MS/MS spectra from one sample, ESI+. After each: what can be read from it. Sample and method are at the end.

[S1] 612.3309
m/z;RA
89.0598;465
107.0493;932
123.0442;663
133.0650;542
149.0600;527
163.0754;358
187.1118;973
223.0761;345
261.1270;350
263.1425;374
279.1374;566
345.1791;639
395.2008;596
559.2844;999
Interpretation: C38H46NO6+; most likely C38H42O6 as [M+NH4]+. No structure assigned. Retention time: 4.0 min.

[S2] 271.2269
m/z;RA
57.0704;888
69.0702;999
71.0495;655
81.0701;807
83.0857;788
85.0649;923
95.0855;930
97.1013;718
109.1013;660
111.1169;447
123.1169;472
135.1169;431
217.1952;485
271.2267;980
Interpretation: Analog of FA 16:1; mass difference +15.9949, +O. Formula C16H30O3, [M+H]+. Most simply an extra oxygen (hydroxylated or oxidized form), position undetermined. The link is tentative. Retention time: 4.1 min.

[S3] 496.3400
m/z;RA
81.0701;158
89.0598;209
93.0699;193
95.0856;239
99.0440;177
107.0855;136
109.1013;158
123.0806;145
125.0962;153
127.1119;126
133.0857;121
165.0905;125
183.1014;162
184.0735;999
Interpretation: Fragment formulas: 184.0735 C5H15NO4P+, 95.0856 C7H11+. Ion formula C24H51NO7P+; adduct and structure open. Likely class: Glycerophospholipids. Retention time: 4.0 min.

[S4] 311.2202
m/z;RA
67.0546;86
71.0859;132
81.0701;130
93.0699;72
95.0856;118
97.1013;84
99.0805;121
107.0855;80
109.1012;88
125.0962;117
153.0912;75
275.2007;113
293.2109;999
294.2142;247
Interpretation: Assigned ions: 293.2109 C18H29O3+, 71.0859 C5H11+. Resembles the [M+H]+ spectrum of FA 18:2;O (m/z 297.2424); the precursor differs by +O -H2. Formula C18H30O4, [M+H]+. Treat the relationship as a lead only. Retention time: 3.8 min.

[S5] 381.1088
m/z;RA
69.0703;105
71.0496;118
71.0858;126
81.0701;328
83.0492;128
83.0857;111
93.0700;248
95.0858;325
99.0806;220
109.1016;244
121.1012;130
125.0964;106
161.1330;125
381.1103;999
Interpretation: Assigned ions: 95.0858 C7H11+, 81.0701 C6H9+. Best formula C20H22O5 as [M+K]+; not identified further. Retention time: 4.2 min.

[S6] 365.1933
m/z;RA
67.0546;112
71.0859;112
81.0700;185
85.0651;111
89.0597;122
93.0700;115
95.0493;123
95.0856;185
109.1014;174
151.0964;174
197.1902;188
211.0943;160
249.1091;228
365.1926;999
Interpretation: Fragment formulas: 249.1091 C12H18NaO4+, 197.1902 C13H25O+, 95.0856 C7H11+, 81.0700 C6H9+. C18H30NaO6+; most likely C18H30O6 as [M+Na]+. No structure assigned. Retention time: 3.7 min.

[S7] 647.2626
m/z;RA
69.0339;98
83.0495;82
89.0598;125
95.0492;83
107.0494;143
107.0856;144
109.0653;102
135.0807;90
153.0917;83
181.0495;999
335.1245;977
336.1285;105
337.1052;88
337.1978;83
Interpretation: Ion formula C38H40NaO8+; adduct and structure open. This ion alone may not settle the call. Retention time: 2.7 min.

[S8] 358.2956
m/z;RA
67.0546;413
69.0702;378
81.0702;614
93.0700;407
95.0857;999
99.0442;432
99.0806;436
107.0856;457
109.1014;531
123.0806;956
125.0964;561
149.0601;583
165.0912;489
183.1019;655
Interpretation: Fragment formulas: 183.1019 C10H15O3+, 123.0806 C8H11O+, 95.0857 C7H11+. Ion formula probably C20H40NO4+. Retention time: 3.5 min.

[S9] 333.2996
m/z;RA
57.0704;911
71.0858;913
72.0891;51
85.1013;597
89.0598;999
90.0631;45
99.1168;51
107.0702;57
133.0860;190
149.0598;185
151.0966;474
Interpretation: Assigned ions: 151.0966 C6H15O4+, 107.0702 C4H11O3+, 99.1168 C7H15+, 85.1013 C6H13+, 71.0858 C5H11+, 57.0704 C4H9+. Ion formula C19H41O4+; adduct and structure open. Likely class: Organooxygen compounds. Retention time: 4.6 min.

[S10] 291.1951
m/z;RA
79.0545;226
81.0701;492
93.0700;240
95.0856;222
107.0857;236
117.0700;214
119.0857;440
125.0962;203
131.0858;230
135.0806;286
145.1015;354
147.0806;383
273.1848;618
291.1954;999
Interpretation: Fragments: 273.1848 C18H25O2+, 147.0806 C10H11O+, 119.0857 C9H11+, 81.0701 C6H9+. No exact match. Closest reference: FA 18:2;O3 ([M+H-2H2O]+ 293.2111), shifted by -2.0157 (-H2). Ion formula C18H27O3+. Treat the relationship as a lead only. Retention time: 3.2 min.

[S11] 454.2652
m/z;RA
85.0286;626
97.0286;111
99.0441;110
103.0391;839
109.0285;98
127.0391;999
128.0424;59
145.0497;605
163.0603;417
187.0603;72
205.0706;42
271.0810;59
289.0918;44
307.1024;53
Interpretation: Assigned ions: 127.0391 C6H7O3+, 103.0391 C4H7O3+, 85.0286 C4H5O2+. C20H40NO10+; most likely C20H36O10 as [M+NH4]+. No structure assigned. Likely class: Saccharolipids. Retention time: 2.7 min.
Candidates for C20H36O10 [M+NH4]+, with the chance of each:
0.16 CCCCCC(CC)OC1OC(COC(=O)CC(C)(O)CC(=O)O)C(O)C(O)C1O
0.03 CCCCCCCCOC1OC(COC(=O)CC(C)(O)CC(=O)O)C(O)C(O)C1O (in silico)
0.81 something else

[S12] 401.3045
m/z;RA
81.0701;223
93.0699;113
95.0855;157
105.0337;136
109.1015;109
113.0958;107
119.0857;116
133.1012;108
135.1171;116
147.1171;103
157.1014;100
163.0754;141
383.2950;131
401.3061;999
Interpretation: Main product ions: 95.0855 C7H11+, 81.0701 C6H9+. Ion formula C26H41O3+; adduct and structure open. Retention time: 4.1 min.

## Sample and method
Species: Homo sapiens
Acquired on: Q Exactive
Material: oral cavity swab
Extract: ethanol-water (9:1)
Method: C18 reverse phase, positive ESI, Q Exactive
Time: day 3
Keywords: SEED, untargeted metabolomics, fecal
MassIVE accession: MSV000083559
